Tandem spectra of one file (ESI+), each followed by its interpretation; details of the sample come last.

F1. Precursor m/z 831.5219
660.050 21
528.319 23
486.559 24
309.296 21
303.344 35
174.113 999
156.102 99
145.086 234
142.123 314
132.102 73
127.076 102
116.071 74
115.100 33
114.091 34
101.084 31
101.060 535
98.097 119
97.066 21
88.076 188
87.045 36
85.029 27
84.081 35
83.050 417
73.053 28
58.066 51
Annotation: The ion is C42H75N2O14+. Class: Organooxygen compounds. tR 291 s.
Peaks: 58.066 C3H8N+ | 83.050 C5H7O+ | 88.076 C4H10NO+ | 98.097 C6H12N+ | 101.060 C5H9O2+ | 116.071 C5H10NO2+ | 127.076 C7H11O2+ | 132.102 C6H14NO2+ | 142.123 C8H16NO+ | 145.086 C7H13O3+ | 156.102 C8H14NO2+ | 174.113 C8H16NO3+

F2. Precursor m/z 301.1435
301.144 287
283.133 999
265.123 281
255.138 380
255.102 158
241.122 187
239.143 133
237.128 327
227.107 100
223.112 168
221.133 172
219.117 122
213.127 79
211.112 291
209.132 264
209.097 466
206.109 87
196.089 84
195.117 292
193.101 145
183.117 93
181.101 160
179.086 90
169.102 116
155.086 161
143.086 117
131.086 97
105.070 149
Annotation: Level 3: related to the [M+H-H2O]+ ion of Gibberellic acid, C=C1CC23CC1(O)CCC2C12C=CC(O)C(C)(C(=O)O1)C2C3C(=O)O, with -CO (-27.9949 Da). Ion formula C18H21O4+. The link is tentative. tR 287 s.
Peaks: 105.070 C8H9+ | 131.086 C10H11+ | 143.086 C11H11+ | 155.086 C12H11+ | 169.102 C13H13+ | 179.086 C14H11+ | 181.101 C14H13+ | 183.117 C14H15+ | 193.101 C15H13+ | 195.117 C15H15+ | 209.097 C15H13O+ (loss of C3H8O3) | 209.132 C16H17+ (loss of C2H4O4) | 211.112 C15H15O+ (loss of C3H6O3) | 213.127 C15H17O+ (loss of C3H4O3) | 219.117 C17H15+ (loss of CH6O4) | 221.133 C17H17+ (loss of CH4O4) | 223.112 C16H15O+ (loss of C2H6O3) | 227.107 C15H15O2+ (loss of C3H6O2) | 237.128 C17H17O+ (loss of CH2O2 + H2O) | 239.143 C17H19O+ (loss of CH2O3) | 241.122 C16H17O2+ (loss of C2H4O2) | 255.102 C16H15O3+ (loss of C2H6O) | 255.138 C17H19O2+ (loss of CH2O2) | 265.123 C18H17O2+ (loss of 2 H2O) | 283.133 C18H19O3+ (loss of H2O) | 301.144 C18H21O4+ precursor

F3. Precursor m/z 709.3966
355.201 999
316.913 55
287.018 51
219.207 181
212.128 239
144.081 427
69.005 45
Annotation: The ion is C42H53N4O6+. tR 256 s.
Peaks: 144.081 C10H10N+ | 212.128 C11H18NO3+ | 219.207 C11H27N2O2+ | 355.201 C21H27N2O3+

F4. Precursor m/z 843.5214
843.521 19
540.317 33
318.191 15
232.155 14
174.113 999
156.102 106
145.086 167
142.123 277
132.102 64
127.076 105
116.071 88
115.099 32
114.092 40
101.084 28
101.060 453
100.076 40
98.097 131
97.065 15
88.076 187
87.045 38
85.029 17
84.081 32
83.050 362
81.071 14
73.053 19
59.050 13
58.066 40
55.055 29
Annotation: C43H74N2O14, seen as [M+H]+. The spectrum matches Spiramycin, CC1OC(OC2C(C)OC(OC3C(CC=O)CC(C)C(OC4CCC(N(C)C)C(C)O4)C=CC=CCC(C)OC(=O)CC(O)C3OC)C(O)C2N(C)C)CC(C)(O)C1O (MSI level 2). (Organic oxygen compounds / Organooxygen compounds). tR 280 s.
Peaks: 81.071 C6H9+ | 83.050 C5H7O+ | 84.081 C5H10N+ | 85.029 C4H5O2+ | 87.045 C4H7O2+ | 88.076 C4H10NO+ | 97.065 C6H9O+ | 98.097 C6H12N+ | 100.076 C5H10NO+ | 101.060 C5H9O2+ | 114.092 C6H12NO+ | 116.071 C5H10NO2+ | 127.076 C7H11O2+ | 132.102 C6H14NO2+ | 142.123 C8H16NO+ (*C1CCC(N(C)C)C(C)O1) | 145.086 C7H13O3+ (*C1CC(C)(O)C(O)C(C)O1) | 156.102 C8H14NO2+ | 174.113 C8H16NO3+ | 232.155 C11H22NO4+ | 318.191 C15H28NO6+ (*C1OC(C)C(OC2CC(C)(O)C(O)C(C)O2)C(N(C)C)C1O) | 540.317 C28H46NO9+ | 843.521 C43H75N2O14+ precursor

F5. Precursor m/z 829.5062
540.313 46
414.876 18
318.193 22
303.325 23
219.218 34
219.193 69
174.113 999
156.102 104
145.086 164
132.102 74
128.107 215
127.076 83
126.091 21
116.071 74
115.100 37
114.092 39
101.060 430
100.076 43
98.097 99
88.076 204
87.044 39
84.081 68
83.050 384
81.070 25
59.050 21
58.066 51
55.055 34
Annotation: C42H73N2O14+; most likely C42H72N2O14 as [M+H]+. No structure assigned. Class: Organooxygen compounds. tR 286 s.
Peaks: 58.066 C3H8N+ | 83.050 C5H7O+ | 84.081 C5H10N+ | 88.076 C4H10NO+ | 98.097 C6H12N+ | 100.076 C5H10NO+ | 101.060 C5H9O2+ | 116.071 C5H10NO2+ | 127.076 C7H11O2+ | 128.107 C7H14NO+ | 132.102 C6H14NO2+ | 145.086 C7H13O3+ | 156.102 C8H14NO2+ | 174.113 C8H16NO3+
Ranked candidates for C42H72N2O14 [M+H]+: CC1CC=CC=CC(OC2CCC(N(C)C)C(C)O2)C(C)CC(CC=O)C(OC2OC(C)C(OC3CC(C)(O)C(O)C(C)O3)C(N(C)C)C2O)C(O)C(O)CC(=O)O1 (in silico): 0.08 | CNC1CCC(OC2C=CC=CCC(C)OC(=O)CC(O)C(OC)C(OC3OC(C)C(OC4CC(C)(O)C(O)C(C)O4)C(N(C)C)C3O)C(CC=O)CC2C)OC1C (in silico): 0.06 | none of these: 0.86

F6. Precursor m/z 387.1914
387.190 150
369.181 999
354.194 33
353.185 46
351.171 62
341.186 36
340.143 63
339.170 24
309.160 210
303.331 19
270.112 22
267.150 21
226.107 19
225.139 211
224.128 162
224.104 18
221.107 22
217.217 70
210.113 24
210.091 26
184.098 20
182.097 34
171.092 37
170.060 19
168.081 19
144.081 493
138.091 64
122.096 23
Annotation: C21H27N2O5+; most likely C21H26N2O5 as [M+H]+. No structure assigned. tR 263 s.
Peaks: 138.091 C8H12NO+ | 144.081 C10H10N+ | 224.128 C12H18NO3+ | 225.139 C15H17N2+ | 309.160 C19H21N2O2+ (loss of C2H6O3) | 351.171 C21H23N2O3+ (loss of 2 H2O) | 369.181 C21H25N2O4+ (loss of H2O) | 387.190 C21H27N2O5+ precursor

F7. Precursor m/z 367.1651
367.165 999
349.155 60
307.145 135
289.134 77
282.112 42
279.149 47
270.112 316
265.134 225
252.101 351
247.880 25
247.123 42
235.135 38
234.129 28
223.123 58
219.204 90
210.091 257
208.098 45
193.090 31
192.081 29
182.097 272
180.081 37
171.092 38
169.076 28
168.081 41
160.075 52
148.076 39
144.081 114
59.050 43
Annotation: C21H23N2O4+; most likely C21H22N2O4 as [M+H]+. No structure assigned. tR 256 s.
Peaks: 59.050 C3H7O+ | 144.081 C10H10N+ | 148.076 C9H10NO+ | 160.075 C10H10NO+ | 168.081 C12H10N+ | 169.076 C11H9N2+ | 171.092 C11H11N2+ | 180.081 C13H10N+ | 182.097 C13H12N+ | 192.081 C14H10N+ | 208.098 C11H14NO3+ | 210.091 C14H12NO+ | 223.123 C15H15N2+ | 235.135 C17H17N+• | 247.123 C17H15N2+ | 252.101 C16H14NO2+ | 265.134 C17H17N2O+ | 270.112 C16H16NO3+ (loss of C5H7NO) | 279.149 C18H19N2O+ (loss of C3H4O3) | 282.112 C17H16NO3+ (loss of C4H7NO) | 289.134 C19H17N2O+ (loss of C2H6O3) | 349.155 C21H21N2O3+ (loss of H2O) | 367.165 C21H23N2O4+ precursor

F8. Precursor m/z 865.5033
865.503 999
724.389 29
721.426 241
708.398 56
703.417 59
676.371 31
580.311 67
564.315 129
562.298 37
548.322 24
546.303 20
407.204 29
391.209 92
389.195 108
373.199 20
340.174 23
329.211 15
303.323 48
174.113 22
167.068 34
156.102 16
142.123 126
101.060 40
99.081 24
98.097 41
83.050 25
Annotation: Tentative: Spiramycin (C43H74N2O14, [M+Na]+), COC1C(O)CC(=O)OC(C)CC=CC=CC(OC2CCC(N(C)C)C(C)O2)C(C)CC(CC=O)C1OC1OC(C)C(OC2CC(C)(O)C(O)C(C)O2)C(N(C)C)C1O, or a close isomer. tR 280 s.
Peaks: 83.050 C5H7O+ | 98.097 C6H12N+ | 101.060 C5H9O2+ | 142.123 C8H16NO+ | 174.113 C8H16NO3+ | 389.195 C22H29O6+ | 407.204 C20H32NaO7+ | 548.322 C30H46NO8+ | 562.298 C28H45NNaO9+ | 564.315 C28H47NNaO9+ | 721.426 C36H62N2NaO11+ | 865.503 C43H74N2NaO14+ precursor

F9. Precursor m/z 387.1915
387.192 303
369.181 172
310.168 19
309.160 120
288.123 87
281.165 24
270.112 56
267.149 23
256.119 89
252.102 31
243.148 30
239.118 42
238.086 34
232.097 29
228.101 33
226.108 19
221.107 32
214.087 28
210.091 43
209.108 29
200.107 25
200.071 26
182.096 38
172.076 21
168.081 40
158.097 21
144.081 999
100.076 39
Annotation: C21H27N2O5+; most likely C21H26N2O5 as [M+H]+. No structure assigned. tR 290 s.
Peaks: 144.081 C10H10N+ | 168.081 C12H10N+ | 210.091 C14H12NO+ | 239.118 C15H15N2O+ | 256.119 C12H18NO5+ | 270.112 C16H16NO3+ | 288.123 C16H18NO4+ (loss of C5H9NO) | 309.160 C19H21N2O2+ (loss of C2H6O3) | 369.181 C21H25N2O4+ (loss of H2O) | 387.192 C21H27N2O5+ precursor

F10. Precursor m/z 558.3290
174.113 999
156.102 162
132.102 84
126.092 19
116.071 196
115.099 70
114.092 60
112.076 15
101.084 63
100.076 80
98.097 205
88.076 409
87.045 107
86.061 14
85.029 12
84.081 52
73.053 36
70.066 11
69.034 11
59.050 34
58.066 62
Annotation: The ion is C28H48NO10+. Class: Organooxygen compounds. tR 287 s.
Peaks: 58.066 C3H8N+ | 84.081 C5H10N+ | 87.045 C4H7O2+ | 88.076 C4H10NO+ | 98.097 C6H12N+ | 100.076 C5H10NO+ | 114.092 C6H12NO+ | 116.071 C5H10NO2+ | 132.102 C6H14NO2+ | 156.102 C8H14NO2+ | 174.113 C8H16NO3+

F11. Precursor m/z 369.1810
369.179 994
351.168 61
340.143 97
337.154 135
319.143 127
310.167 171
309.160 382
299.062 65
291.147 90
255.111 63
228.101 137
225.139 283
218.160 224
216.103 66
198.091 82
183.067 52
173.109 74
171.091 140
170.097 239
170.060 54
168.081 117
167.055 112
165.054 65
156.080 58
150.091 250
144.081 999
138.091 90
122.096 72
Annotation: Unknown. tR 268 s.

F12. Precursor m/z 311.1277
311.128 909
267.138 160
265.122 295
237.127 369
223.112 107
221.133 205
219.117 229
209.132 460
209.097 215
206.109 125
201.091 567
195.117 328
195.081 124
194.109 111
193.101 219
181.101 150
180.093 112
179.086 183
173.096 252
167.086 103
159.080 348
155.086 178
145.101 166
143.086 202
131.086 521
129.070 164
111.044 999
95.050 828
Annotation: The ion is C19H19O4+. tR 287 s.
Peaks: 95.050 C6H7O+ | 111.044 C6H7O2+ | 129.070 C10H9+ | 131.086 C10H11+ | 143.086 C11H11+ | 145.101 C11H13+ | 155.086 C12H11+ | 159.080 C11H11O+ | 167.086 C13H11+ | 173.096 C12H13O+ | 179.086 C14H11+ | 180.093 C14H12+• | 181.101 C14H13+ | 193.101 C15H13+ | 194.109 C15H14+• | 195.081 C14H11O+ | 195.117 C15H15+ | 201.091 C13H13O2+ | 206.109 C16H14+• | 209.097 C15H13O+ | 209.132 C16H17+ | 219.117 C17H15+ (loss of C2H4O4) | 221.133 C17H17+ (loss of C2H2O4) | 223.112 C16H15O+ (loss of C3H4O3) | 237.127 C17H17O+ (loss of C2H2O3) | 265.122 C18H17O2+ (loss of CH2O2) | 267.138 C18H19O2+ (loss of CO2) | 311.128 C19H19O4+ precursor

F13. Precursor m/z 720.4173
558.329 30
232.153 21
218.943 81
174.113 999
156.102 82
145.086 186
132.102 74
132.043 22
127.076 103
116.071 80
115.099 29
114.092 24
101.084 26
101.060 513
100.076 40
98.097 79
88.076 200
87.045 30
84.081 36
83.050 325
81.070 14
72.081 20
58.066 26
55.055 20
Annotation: C35H62NO14+; most likely C35H61NO14 as [M+H]+. No structure assigned. tR 283 s.
Peaks: 83.050 C5H7O+ | 88.076 C4H10NO+ | 98.097 C6H12N+ | 101.060 C5H9O2+ | 116.071 C5H10NO2+ | 127.076 C7H11O2+ | 132.102 C6H14NO2+ | 145.086 C7H13O3+ | 156.102 C8H14NO2+ | 174.113 C8H16NO3+

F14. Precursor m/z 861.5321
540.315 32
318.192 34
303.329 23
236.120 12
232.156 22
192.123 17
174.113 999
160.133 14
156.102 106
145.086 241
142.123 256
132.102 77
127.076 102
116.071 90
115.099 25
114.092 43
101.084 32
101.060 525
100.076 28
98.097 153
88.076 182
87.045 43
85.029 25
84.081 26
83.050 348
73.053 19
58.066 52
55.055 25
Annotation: C43H77N2O15+; most likely C43H76N2O15 as [M+H]+. No structure assigned. tR 286 s.
Peaks: 58.066 C3H8N+ | 83.050 C5H7O+ | 87.045 C4H7O2+ | 88.076 C4H10NO+ | 98.097 C6H12N+ | 101.060 C5H9O2+ | 114.092 C6H12NO+ | 116.071 C5H10NO2+ | 127.076 C7H11O2+ | 132.102 C6H14NO2+ | 142.123 C8H16NO+ | 145.086 C7H13O3+ | 156.102 C8H14NO2+ | 174.113 C8H16NO3+
Ranked candidates for C43H76N2O15 [M+H]+: COC(C(O)CC(=O)O)C(OC1OC(C)C(OC2CC(C)(O)C(O)C(C)O2)C(N(C)C)C1O)C(CC=O)CC(C)C(C=CC=CCC(C)O)OC1CCC(N(C)C)C(C)O1 (in silico): 0.10 | COC1C(O)CC(=O)OC(C)CC=CC=CC(OC2CCC(N(C)C)C(C)O2)C(C)CC(C(O)CO)C1OC1OC(C)C(OC2CC(C)(O)C(O)C(C)O2)C(N(C)C)C1O (in silico): 0.03 | none of these: 0.87

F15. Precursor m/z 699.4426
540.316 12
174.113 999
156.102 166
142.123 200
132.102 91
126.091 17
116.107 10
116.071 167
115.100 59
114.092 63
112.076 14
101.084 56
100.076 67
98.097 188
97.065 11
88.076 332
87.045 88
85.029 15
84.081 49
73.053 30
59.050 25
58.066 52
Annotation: [M+H]+ of C36H62N2O11; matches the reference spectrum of COC1C(O)CC(=O)OC(C)CC=CC=CC(OC2CCC(N(C)C)C(C)O2)C(C)CC(CC=O)C1OC1OC(C)C(O)C(N(C)C)C1O. tR 281 s.
Peaks: 84.081 C5H10N+ | 88.076 C4H10NO+ | 98.097 C6H12N+ | 100.076 C5H10NO+ | 114.092 C6H12NO+ | 116.071 C5H10NO2+ | 132.102 C6H14NO2+ | 142.123 C8H16NO+ (*C1CCC(N(C)C)C(C)O1) | 156.102 C8H14NO2+ | 174.113 C8H16NO3+ (*C1OC(C)C(O)C(N(C)C)C1O) | 540.316 C28H46NO9+

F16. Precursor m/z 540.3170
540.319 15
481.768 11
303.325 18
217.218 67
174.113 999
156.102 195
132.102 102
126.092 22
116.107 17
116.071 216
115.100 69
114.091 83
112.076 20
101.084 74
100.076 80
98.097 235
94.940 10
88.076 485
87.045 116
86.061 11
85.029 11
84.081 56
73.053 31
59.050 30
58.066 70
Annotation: The ion is C28H46NO9+. Class: Organooxygen compounds. tR 281 s.
Peaks: 58.066 C3H8N+ | 84.081 C5H10N+ | 87.045 C4H7O2+ | 88.076 C4H10NO+ | 98.097 C6H12N+ | 100.076 C5H10NO+ | 114.091 C6H12NO+ | 116.071 C5H10NO2+ | 132.102 C6H14NO2+ | 156.102 C8H14NO2+ | 174.113 C8H16NO3+ | 540.319 C28H46NO9+ precursor

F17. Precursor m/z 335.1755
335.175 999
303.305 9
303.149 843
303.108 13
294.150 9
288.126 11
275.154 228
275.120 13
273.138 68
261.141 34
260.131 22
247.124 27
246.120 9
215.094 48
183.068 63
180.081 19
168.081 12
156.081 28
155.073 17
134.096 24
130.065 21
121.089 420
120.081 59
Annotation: The ion is C21H23N2O2+. tR 277 s.
Peaks: 120.081 C8H10N+ | 121.089 C8H11N+• | 275.154 C19H19N2+ (loss of C2H4O2) | 303.149 C20H19N2O+ (loss of CH4O) | 335.175 C21H23N2O2+ precursor
Ranked candidates for C21H22N2O2 [M+H]+: C=CC12C=CCN3CCC4(C(=C(C(=O)OC)C1)Nc1ccccc14)C32: 0.14 | none of these: 0.86

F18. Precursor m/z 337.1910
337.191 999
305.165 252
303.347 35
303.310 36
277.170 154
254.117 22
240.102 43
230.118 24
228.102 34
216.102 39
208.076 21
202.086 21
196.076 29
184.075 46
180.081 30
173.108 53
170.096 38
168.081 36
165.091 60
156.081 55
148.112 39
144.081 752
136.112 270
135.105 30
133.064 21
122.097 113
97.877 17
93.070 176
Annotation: The ion is C21H25N2O2+. Class: Ibogan-type alkaloids. tR 271 s.
Peaks: 93.070 C7H9+ | 122.097 C8H12N+ | 136.112 C9H14N+ | 144.081 C10H10N+ | 148.112 C10H14N+ | 156.081 C11H10N+ | 165.091 C10H13O2+ | 168.081 C12H10N+ | 170.096 C12H12N+ | 173.108 C11H13N2+ | 184.075 C12H10NO+ | 216.102 C13H14NO2+ | 228.102 C14H14NO2+ | 240.102 C15H14NO2+ (loss of C6H11N) | 277.170 C19H21N2+ (loss of C2H4O2) | 305.165 C20H21N2O+ (loss of CH4O) | 337.191 C21H25N2O2+ precursor

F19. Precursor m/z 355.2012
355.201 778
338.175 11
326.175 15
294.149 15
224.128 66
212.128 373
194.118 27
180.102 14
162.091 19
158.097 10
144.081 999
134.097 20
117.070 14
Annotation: [M+H]+, C21H26N2O3, COC(=O)C1C(O)CCC2CN3CCc4c([nH]c5ccccc45)C3CC21, Yohimbine [level 2]. tR 262 s.
Peaks: 117.070 C9H9+ | 134.097 C9H12N+ | 144.081 C10H10N+ | 158.097 C11H12N+ | 162.091 C10H12NO+ | 180.102 C10H14NO2+ | 194.118 C11H16NO2+ | 212.128 C11H18NO3+ | 224.128 C12H18NO3+ | 294.149 C19H20NO2+ (loss of C2H7NO) | 326.175 C20H24NO3+ (loss of CH3N) | 338.175 C21H24NO3+ (loss of NH3) | 355.201 C21H27N2O3+ precursor

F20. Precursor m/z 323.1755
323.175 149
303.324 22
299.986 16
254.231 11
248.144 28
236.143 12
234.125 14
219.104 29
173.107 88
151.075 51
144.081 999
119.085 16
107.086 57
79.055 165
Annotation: The ion is C20H23N2O2+. tR 250 s.
Peaks: 79.055 C6H7+ | 107.086 C8H11+ | 144.081 C10H10N+ | 151.075 C9H11O2+ | 173.107 C11H13N2+ | 323.175 C20H23N2O2+ precursor

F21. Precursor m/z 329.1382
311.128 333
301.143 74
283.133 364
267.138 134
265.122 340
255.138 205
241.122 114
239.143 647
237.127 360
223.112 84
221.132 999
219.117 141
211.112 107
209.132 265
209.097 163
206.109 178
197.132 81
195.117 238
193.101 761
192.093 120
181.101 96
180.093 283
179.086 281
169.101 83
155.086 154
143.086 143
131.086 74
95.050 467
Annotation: The ion is C19H21O5+. Class: Prenol lipids. tR 287 s.
Peaks: 95.050 C6H7O+ | 131.086 C10H11+ | 143.086 C11H11+ | 155.086 C12H11+ | 169.101 C13H13+ | 179.086 C14H11+ | 180.093 C14H12+• | 181.101 C14H13+ | 192.093 C15H12+• | 193.101 C15H13+ | 195.117 C15H15+ | 197.132 C15H17+ | 206.109 C16H14+• | 209.097 C15H13O+ | 209.132 C16H17+ | 211.112 C15H15O+ | 219.117 C17H15+ | 221.132 C17H17+ | 223.112 C16H15O+ | 237.127 C17H17O+ (loss of C2H4O4) | 239.143 C17H19O+ (loss of C2H2O4) | 241.122 C16H17O2+ (loss of C3H4O3) | 255.138 C17H19O2+ (loss of C2H2O3) | 265.122 C18H17O2+ (loss of CH2O2 + H2O) | 267.138 C18H19O2+ (loss of CH2O3) | 283.133 C18H19O3+ (loss of CH2O2) | 301.143 C18H21O4+ (loss of CO) | 311.128 C19H19O4+ (loss of H2O)

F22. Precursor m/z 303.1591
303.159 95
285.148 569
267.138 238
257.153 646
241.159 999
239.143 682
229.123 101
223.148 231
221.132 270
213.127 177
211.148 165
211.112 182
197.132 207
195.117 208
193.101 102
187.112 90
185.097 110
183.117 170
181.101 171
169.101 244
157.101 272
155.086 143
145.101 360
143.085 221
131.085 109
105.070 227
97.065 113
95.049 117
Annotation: The ion is C18H23O4+. tR 293 s.
Peaks: 95.049 C6H7O+ | 97.065 C6H9O+ | 105.070 C8H9+ | 131.085 C10H11+ | 143.085 C11H11+ | 145.101 C11H13+ | 155.086 C12H11+ | 157.101 C12H13+ | 169.101 C13H13+ | 181.101 C14H13+ | 183.117 C14H15+ | 185.097 C13H13O+ | 187.112 C13H15O+ | 193.101 C15H13+ | 195.117 C15H15+ | 197.132 C15H17+ | 211.112 C15H15O+ (loss of C3H8O3) | 211.148 C16H19+ (loss of C2H4O4) | 213.127 C15H17O+ (loss of C3H6O3) | 221.132 C17H17+ (loss of CH6O4) | 223.148 C17H19+ (loss of CH4O4) | 229.123 C15H17O2+ (loss of C3H6O2) | 239.143 C17H19O+ (loss of CH2O2 + H2O) | 241.159 C17H21O+ (loss of CH2O3) | 257.153 C17H21O2+ (loss of CH2O2) | 267.138 C18H19O2+ (loss of 2 H2O) | 285.148 C18H21O3+ (loss of H2O) | 303.159 C18H23O4+ precursor

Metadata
Mass spectrometer: Q Exactive HF
Preparation in this study: Mixture of known natural product standards analysed on a Q Exactive HF with DDA MS/MS or all-ion fragmentation.
This injection: run type: standard; method: data dependent acquisition MS/MS (DDA), Q Exactive HF; material: mixture of known natural products
Data set: DDA MS/MS and AIF of a mixture of known Natural Products.
